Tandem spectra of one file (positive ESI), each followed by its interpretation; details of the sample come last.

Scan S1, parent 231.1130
above 50% of base peak | 158.0966 [C11H12N+ (loss of C2H3NO2)]
20-50% | 188.0710 [C11H10NO2+ (loss of C2H5N)],214.0866 [C13H12NO2+ (loss of NH3)]
5-20% | 74.0239 [C2H4NO2+],130.0655 [C9H8N+ indolylmethyl (quinolinium)],144.0811 [C10H10N+ (loss of C3H5NO2)],146.0604 [C9H8NO+ (loss of C4H7NO)],154.0653 [C11H8N+ (loss of C2H7NO2)],159.0999,168.0810 [C12H10N+ (loss of CH5NO2)],231.1129 [C13H15N2O2+ (precursor)]
below 5% | 84.0445,102.0550 [C4H8NO2+],130.0501,143.0730,157.0888,189.0745,215.0900
-> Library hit: Tetrahydroharman-3-carboxylic acid; C13H14N2O2; [M+H]+; CC1NC(C(=O)O)Cc2c1[nH]c1ccccc21. Belongs to Harmala alkaloids. Eluted at 2.0 min.

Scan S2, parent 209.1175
above 50% of base peak | 145.0651 [C10H9O+ (loss of C2H8O2)],173.0964 [C12H13O+ (loss of 2 H2O)]
20-50% | 107.0493 [C7H7O+]
5-20% | 81.0337 [C5H5O+],114.0553,117.0701 [C9H9+ (loss of C3H8O3)],131.0495 [C9H7O+ (loss of C3H10O2)],133.0651 [C9H9O+ (loss of C3H8O2)],144.0573 [C10H8O+•],145.1016 [C11H13+ (loss of CH2O2 + H2O)],146.0685,147.0807 [C10H11O+ (loss of C2H6O2)],158.0727 [C11H10O+•],162.0218,174.0998,191.1072 [C12H15O2+ (loss of H2O)]
below 5% | 59.0496,70.0655,84.0446,86.0965,87.0441,132.0574,142.0501,155.0856,161.0963 [C11H13O+ (loss of CH4O2)],164.0707,168.0660,192.1025
-> The ion is C12H17O3+. Confidence 1.00. Eluted at 2.0 min.

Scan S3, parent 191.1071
above 50% of base peak | 145.0651 [C10H9O+ (loss of C2H6O)],173.0964 [C12H13O+ (loss of H2O)]
20-50% | 107.0493 [C7H7O+ (loss of C5H8O)],191.1071 [C12H15O2+ (precursor)]
5-20% | 117.0701 [C9H9+ (loss of C3H6O2)],128.0196,131.0495 [C9H7O+ (loss of C3H8O)],133.0651 [C9H9O+ (loss of C3H6O)],144.0573,145.1015 [C11H13+ (loss of CH2O2)],146.0684,147.0807 [C10H11O+ (loss of C2H4O)],158.0728,174.0997
below 5% | 59.0497,105.0701,105.9632,108.0526,109.1015,132.0570,146.0603,155.0857,161.0963,167.9773
-> The ion is C12H15O2+. Confidence 0.99. Eluted at 2.1 min.

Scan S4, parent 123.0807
above 50% of base peak | 79.0181 [C5H3O+ (loss of C3H8)],123.0807 [C8H11O+ (precursor)]
20-50% | 70.0129,88.0233
5-20% | 56.9653,95.0493 [C6H7O+ (loss of C2H4)],95.0856 [C7H11+ (loss of CO)],96.0445,100.0245
below 5% | 67.0546 [C5H7+ (loss of C3H4O)],69.0703,79.0544 [C6H7+ (loss of C2H4O)],80.0497,81.0145,81.0701,82.0140,97.0760,105.0337,105.0701,118.0350
-> Likely formula C8H10O ([M+H]+, ion C8H11O+). Confidence 0.98. Eluted at 2.1 min.

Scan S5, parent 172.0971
above 50% of base peak | 126.0917 [C7H12NO+ (loss of CH2O2)]
20-50% | 83.0857 [C6H11+ (loss of C2H3NO3)],100.1122 [C6H14N+ (loss of C2O3)],111.0807 [C7H11O+ (loss of CH3NO2)],148.9773,156.1021,172.0971 [C8H14NO3+ (precursor)]
5-20% | 55.0548 [C4H7+],95.0857 [C7H11+ (loss of CH3NO3)],97.0649 [C6H9O+ (loss of C2H5NO2)],109.1013,127.0949,128.1437,130.9668,142.1468,145.0652,150.0145,154.1230
below 5% | 69.0339 [C4H5O+],72.0447 [C3H6NO+],72.0811 [C4H10N+],89.0710,98.0966 [C6H12N+ (loss of C2H2O3)],112.0839,122.0195,125.0964,149.9406,149.9614
-> The ion is C8H14NO3+. Confidence 0.98. Eluted at 2.1 min.
